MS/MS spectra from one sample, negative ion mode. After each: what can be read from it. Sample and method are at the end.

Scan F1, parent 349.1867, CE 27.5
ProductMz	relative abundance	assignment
57.0344	32	C3H5O-
58.0058	28
59.0138	999	C2H3O2-
71.0138	705	C3H3O2-
72.9932	46	C2HO3-
73.0295	117	C3H5O2-
74.9909	76
83.0140	67	C4H3O2-
85.0295	243	C4H5O2-
87.0089	53	C3H3O3-
89.0245	516	C3H5O3-
95.0140	50	C5H3O2-
99.0087	40	C4H3O3-
99.0455	43
101.0245	454	C4H5O3-
113.0246	310	C5H5O3-
116.9286	35
119.0351	209	C4H7O4-
131.0352	28	C5H7O4-
135.9833	32
136.9914	90
143.0351	53	C6H7O4-
159.0298	38	C6H7O5-
161.0456	215	C6H9O5-
179.0564	70	C6H11O6-
187.1344	70	C10H19O3-
201.1132	52
349.1866	557	precursor
Annotation: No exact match. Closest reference: 2-(6-hydroxy-2,6-dimethylocta-2,7-dienoxy)-6-(hydroxymethyl)oxane-3,4,5-triol, C=CC(C)(O)CCC=C(C)COC1OC(CO)C(O)C(O)C1O ([M-H]- 331.1762), shifted by +18.0106 (+H2O). That gives C16H29O8-. Suggests water added: a hydrated form, or a less dehydrated ion of the same compound.

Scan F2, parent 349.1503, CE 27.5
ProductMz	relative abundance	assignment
59.0138	999	C2H3O2-
61.9883	31
71.0138	210	C3H3O2-
73.0294	35
74.9909	47
83.0139	22
85.0295	53	C4H5O2-
89.0245	190	C3H5O3-
96.9602	83
101.0244	125	C4H5O3-
113.0245	90	C5H5O3-
116.9288	34
119.0349	78	C4H7O4-
136.9917	27
161.0456	52	C6H9O5-
179.0556	36
187.1345	21
Annotation: Composition C15H25O9-; not identified further. Confidence 1.00.

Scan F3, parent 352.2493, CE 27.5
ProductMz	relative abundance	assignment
59.0138	999	C2H3O2-
191.0561	119
292.2296	22
Annotation: Best ion formula, uncertain: C20H34NO4-. Confidence 0.58.
Ranked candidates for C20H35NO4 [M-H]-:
CC1C(O)CCC2CC(CCCCCCCC(O)CC(=O)O)C=CN21 10%
other 90%

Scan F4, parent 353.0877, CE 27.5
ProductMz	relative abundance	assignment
85.0295	59	C4H5O2-
93.0346	36	C6H5O-
127.0401	22	C6H7O3-
134.0376	60
135.0453	532	C8H7O2-
136.0488	27
161.0243	35	C9H5O3-
173.0453	34	C7H9O5-
179.0350	518	C9H7O4- caffeate
180.0384	33
191.0561	999	C7H11O6- quinate
192.0595	53
353.0876	210	precursor
Annotation: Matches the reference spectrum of Chlorogenic Acid. Formula C16H18O9, ion [M-H]-, structure O=C(C=Cc1ccc(O)c(O)c1)OC1CC(O)(C(=O)O)CC(O)C1O.

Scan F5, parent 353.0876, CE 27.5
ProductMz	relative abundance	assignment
59.0138	27	C2H3O2- acetate or sugar cross-ring ion
67.0190	47	C4H3O-
71.0138	31	C3H3O2-
85.0295	110	C4H5O2-
87.0088	20	C3H3O3-
93.0346	298	C6H5O-
111.0452	59	C6H7O2-
127.0401	33	C6H7O3-
134.0378	37
135.0452	755	C8H7O2-
136.0484	38
137.0241	53	C7H5O3-
155.0352	52	C7H7O4-
161.0242	54	C9H5O3-
173.0454	999	C7H9O5-
174.0488	38
179.0349	685	C9H7O4- caffeate
180.0383	34
191.0561	640	C7H11O6- quinate
192.0591	29
353.0879	138	precursor
Annotation: Level 2: Cryptochlorogenic acid | C16H18O9 | [M-H]- | O=C(C=Cc1ccc(O)c(O)c1)OC1C(O)CC(O)(C(=O)O)CC1O.

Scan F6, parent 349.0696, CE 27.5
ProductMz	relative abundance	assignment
59.0138	999	C2H3O2-
61.0828	57
61.9883	109
71.0138	427	C3H3O2-
73.0293	97	C3H5O2-
85.0294	159	C4H5O2-
89.0244	98	C3H5O3-
97.0298	70	C5H5O2-
99.0083	58	C4H3O3-
101.0243	199	C4H5O3-
107.0503	555	C7H7O-
113.0245	111	C5H5O3-
121.0659	63	C8H9O-
135.9451	53
151.0399	417	C8H7O3-
161.0454	214	C6H9O5-
167.0710	94	C9H11O3-
174.0167	556	C6H6O6-•
197.0767	62
211.0618	163	C10H11O5-
218.8534	63
271.0820	142
313.0928	87	C14H17O8- loss of HCl
Annotation: Composition C14H18ClO8-; not identified further. Confidence 0.99.

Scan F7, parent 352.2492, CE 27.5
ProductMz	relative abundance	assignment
59.0138	999	C2H3O2-
191.0559	52
292.2297	22
Annotation: Best ion formula, uncertain: C20H34NO4-. Confidence 0.58.
Ranked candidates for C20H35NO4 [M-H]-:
CC1C(O)CCC2CC(CCCCCCCC(O)CC(=O)O)C=CN21 10%
other 90%

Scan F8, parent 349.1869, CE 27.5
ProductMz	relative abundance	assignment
55.0188	57	C3H3O-
57.0345	35	C3H5O-
58.0058	41
59.0138	999	C2H3O2-
71.0138	806	C3H3O2-
72.9931	46	C2HO3-
73.0295	257	C3H5O2-
74.9910	368
83.0138	64	C4H3O2-
85.0295	219	C4H5O2-
87.0089	71	C3H3O3-
89.0245	561	C3H5O3-
95.0139	44	C5H3O2-
99.0089	31	C4H3O3-
101.0245	564	C4H5O3-
113.0246	294	C5H5O3-
119.0350	265	C4H7O4-
136.9915	208
143.0353	62	C6H7O4-
159.0297	35	C6H7O5-
161.0456	228	C6H9O5-
179.0563	103	C6H11O6-
187.1340	99	C10H19O3-
199.0794	27
201.1132	80
217.1081	53
331.1755	43
349.1867	570	precursor
Annotation: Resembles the [M-H]- spectrum of 2-(6-hydroxy-2,6-dimethylocta-2,7-dienoxy)-6-(hydroxymethyl)oxane-3,4,5-triol (C=CC(C)(O)CCC=C(C)COC1OC(CO)C(O)C(O)C1O, m/z 331.1762); the precursor differs by +H2O. Ion formula C16H29O8-. Likely change: water added: a hydrated form, or a less dehydrated ion of the same compound. Treat the relationship as a lead only.

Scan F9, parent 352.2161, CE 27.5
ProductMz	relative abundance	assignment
59.0138	30
79.9574	70
95.9523	57
96.9601	901	HO4S-
152.0022	38	C3H6NO4S-
191.0562	85
308.1895	35
352.2162	999	precursor
Annotation: C16H34NO5S-; most likely C16H35NO5S as [M-H]-. No structure assigned. Confidence 0.97.
Ranked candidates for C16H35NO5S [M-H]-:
CCCCCCCCCCCCN(CCO)CCOS(=O)(=O)O (in silico) 20%
other 80%

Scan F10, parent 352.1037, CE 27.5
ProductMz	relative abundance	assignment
59.0138	263	C2H3O2-
71.0138	87	C3H3O2-
73.0294	132	C3H5O2-
83.0138	31
85.0296	77	C4H5O2-
87.0087	46	C3H3O3-
89.0244	33
93.0346	42	C6H5O-
101.0244	73	C4H5O3-
113.0245	26
127.0403	25
132.0455	45	C8H6NO-
135.0455	34
144.0453	46	C9H6NO-
146.0248	185
147.0327	240	C8H5NO2-•
148.0409	44	C8H6NO2-
160.0403	231	C9H6NO2-
161.0451	27
172.0405	56	C10H6NO2-
173.0454	56	C7H9O5-
174.0561	42	C10H8NO2-
179.0218	25
179.0358	28
191.0560	999	C7H11O6-
202.0513	42	C11H8NO3-
214.0510	64	C12H8NO3-
352.1034	272	precursor
Annotation: Composition C16H18NO8-; not identified further. Confidence 0.96.

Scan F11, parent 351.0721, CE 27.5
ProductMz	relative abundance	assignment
59.0139	140	C2H3O2-
61.9883	30
67.0188	77	C4H3O-
71.0138	46	C3H3O2-
85.0296	72	C4H5O2-
87.0086	115	C3H3O3-
93.0346	507	C6H5O-
95.0503	65	C6H7O-
105.0348	142	C7H5O-
107.0504	57	C7H7O-
109.0296	189	C6H5O2-
111.0451	104	C6H7O2-
123.0450	82	C7H7O2-
130.0878	43
133.0297	999	C8H5O2-
134.0333	34
135.0453	413	C8H7O2-
150.0322	99
151.0398	50	C8H7O3-
155.0352	43	C7H7O4-
161.0242	38
173.0456	714	C7H9O5-
177.0192	384	C9H5O4-
179.0352	131	C9H7O4-
191.0561	523
215.0561	440	C9H11O6-
307.0820	110
351.0722	317	precursor
Annotation: Composition C16H15O9-; not identified further. Confidence 1.00.

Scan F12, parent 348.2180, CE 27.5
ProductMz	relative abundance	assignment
59.0138	999	C2H3O2-
61.9882	87
Annotation: C20H30NO4-; most likely C20H31NO4 as [M-H]-. No structure assigned. Confidence 0.82.

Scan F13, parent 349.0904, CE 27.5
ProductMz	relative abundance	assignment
59.0139	216	C2H3O2-
71.0138	141	C3H3O2-
74.0021	29
83.8976	31
89.0245	234	C3H5O3-
101.0241	173	C4H5O3-
113.0242	52	C5H5O3-
119.0351	90	C4H7O4-
131.0349	36	C5H7O4-
149.0457	59	C5H9O5-
151.0615	70	C5H11O5-
179.0559	88	C6H11O6-
201.1878	32
289.0231	41
313.1140	999	C11H21O10- loss of HCl
314.1174	93
349.0924	588	precursor
Annotation: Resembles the [M+Cl]- spectrum of maltitol (OCC(O)C(O)C(OC1OC(CO)C(O)C(O)C1O)C(O)CO, m/z 379.1013); the precursor differs by -CH2O. So [M+Cl]- of C11H22O10. Treat the relationship as a lead only.

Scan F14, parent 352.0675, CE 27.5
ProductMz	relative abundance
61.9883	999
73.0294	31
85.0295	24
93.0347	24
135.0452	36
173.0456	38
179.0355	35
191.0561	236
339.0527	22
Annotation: Formula only (level 4): ion C15H14NO9-; adduct uncertain.

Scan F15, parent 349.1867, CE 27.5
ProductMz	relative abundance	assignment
55.0187	10
57.0344	7
59.0138	108	C2H3O2-
71.0138	116	C3H3O2-
72.9929	10
73.0295	47	C3H5O2-
83.0138	25	C4H3O2-
85.0295	46	C4H5O2-
87.0086	14	C3H3O3-
89.0244	16	C3H5O3-
93.0346	107	C6H5O-
95.0139	15	C5H3O2-
99.0087	15	C4H3O3-
101.0244	67	C4H5O3-
113.0242	22	C5H5O3-
121.0294	27	C7H5O2-
125.0245	7
141.1286	58	C9H17O-
165.0194	23	C8H5O4-
169.1234	8
187.1339	316	C10H19O3-
188.1375	21
231.1020	12
331.1749	27
349.1865	999	precursor
Annotation: C16H29O8-; most likely C16H30O8 as [M-H]-. No structure assigned. Confidence 0.96.
Ranked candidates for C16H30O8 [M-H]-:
CCCCCCCCC(OC1OC(CO)C(O)C(O)C1O)C(=O)O (in silico) 16%
other 84%

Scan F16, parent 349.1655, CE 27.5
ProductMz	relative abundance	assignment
57.0344	12	C3H5O-
59.0138	36	C2H3O2-
71.0138	14	C3H3O2-
73.0294	10	C3H5O2-
89.0246	7
101.0244	6
101.0607	55	C5H9O2-
120.9960	5
161.0970	10	C11H13O-
175.1123	15
203.0714	5
203.1433	5
205.1595	25	C14H21O-
219.1033	6
231.1390	14	C15H19O2-
243.1749	32
257.1560	8	C17H21O2- loss of C2H4O4
259.1697	25
261.1862	27	C17H25O2- loss of C2O4
275.1289	10	C16H19O4- loss of C3H6O2
287.1657	46	C18H23O3- loss of CH2O3
288.1673	5
305.1756	194	C18H25O4- loss of CO2
306.1780	27
331.1547	21
349.1654	999	precursor
Annotation: C19H25O6-; most likely C19H26O6 as [M-H]-. No structure assigned. Confidence 1.00.
Ranked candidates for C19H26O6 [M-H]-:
gibberellin A2, CC1(O)CC23CC1CCC2C12CCC(O)C(C)(C(=O)O1)C2C3C(=O)O 6%
Paecilomycine A, C=C1CC2OC(=O)C(C)C2C(C)(CC(=O)O)C1CCC(C)=CC(=O)O 4%
other 90%

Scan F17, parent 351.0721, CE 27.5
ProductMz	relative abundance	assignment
59.0139	71	C2H3O2-
67.0189	83	C4H3O-
71.0138	53	C3H3O2-
77.0397	35
85.0292	52	C4H5O2-
87.0089	89	C3H3O3-
93.0346	508	C6H5O-
95.0502	48	C6H7O-
105.0346	193	C7H5O-
107.0504	52	C7H7O-
109.0295	148	C6H5O2-
111.0454	89	C6H7O2-
123.0453	76	C7H7O2-
133.0296	999	C8H5O2-
134.0323	50
135.0452	232	C8H7O2-
147.0449	55	C9H7O2-
149.0245	31
150.0323	77
155.0350	37
161.0243	44	C9H5O3-
173.0455	678	C7H9O5-
177.0193	378	C9H5O4-
179.0351	101	C9H7O4-
191.0562	450
215.0561	370	C9H11O6-
307.0810	49
351.0722	245	precursor
Annotation: Composition C16H15O9-; not identified further. Confidence 1.00.

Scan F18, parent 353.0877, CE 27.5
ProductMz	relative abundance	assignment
55.0188	34
57.0345	160	C3H5O-
59.0138	63	C2H3O2-
67.0188	29
71.0138	70	C3H3O2-
72.9931	27
73.0294	36
83.0138	79	C4H3O2-
84.0217	28
85.0295	999	C4H5O2-
86.0328	20
93.0347	28
101.0247	45	C4H5O3-
111.0088	209	C5H3O3-
129.0194	397	C5H5O4-
134.0368	25
135.0452	89	C8H7O2-
147.0451	98	C9H7O2-
159.0301	48	C6H7O5-
161.0453	24
173.0452	62	C7H9O5-
179.0350	87	C9H7O4-
191.0560	394	C7H11O6-
192.0594	23
205.0352	197	C7H9O7-
233.0453	44	C12H9O5-
353.0892	61	precursor
Annotation: C16H17O9-; most likely C16H18O9 as [M-H]-. No structure assigned. Confidence 0.97.

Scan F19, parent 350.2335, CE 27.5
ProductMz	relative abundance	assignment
59.0138	999	C2H3O2-
60.0173	20
61.9883	24
290.2136	56	C18H28NO2- loss of C2H4O2
Annotation: Best ion formula, uncertain: C20H32NO4-. Confidence 0.53.

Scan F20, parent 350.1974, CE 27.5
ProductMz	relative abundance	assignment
55.9604	30
59.0138	999	C2H3O2-
61.9883	48
71.0139	40	C3H3O2-
85.0297	232	C4H5O2-
96.9605	40
98.0247	46	C4H4NO2-
98.0612	29
100.0412	39
114.0563	67	C5H8NO2-
115.9200	34
133.0297	41	C8H5O2-
140.0717	55	C7H10NO2-
142.0508	38
156.0325	30
192.1165	33
202.1212	31
220.1466	241	C14H20O2-•
221.1550	336	C14H21O2-
236.1053	298	C13H16O4-•
290.1769	326	C17H24NO3- loss of C2H4O2
293.1753	92
Annotation: Composition C19H28NO5-; not identified further. Confidence 0.98.

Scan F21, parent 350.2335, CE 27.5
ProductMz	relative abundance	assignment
59.0138	999	C2H3O2-
60.0170	22
61.9883	53
290.2127	20
Annotation: Best ion formula, uncertain: C20H32NO4-. Confidence 0.53.

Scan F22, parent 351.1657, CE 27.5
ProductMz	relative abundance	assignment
59.0138	999	C2H3O2-
Annotation: Composition C15H27O9-; not identified further. Confidence 0.98.

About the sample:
Organism listed for the study: Zanthoxylum armatum
Acquired on: Q Exactive
Dataset: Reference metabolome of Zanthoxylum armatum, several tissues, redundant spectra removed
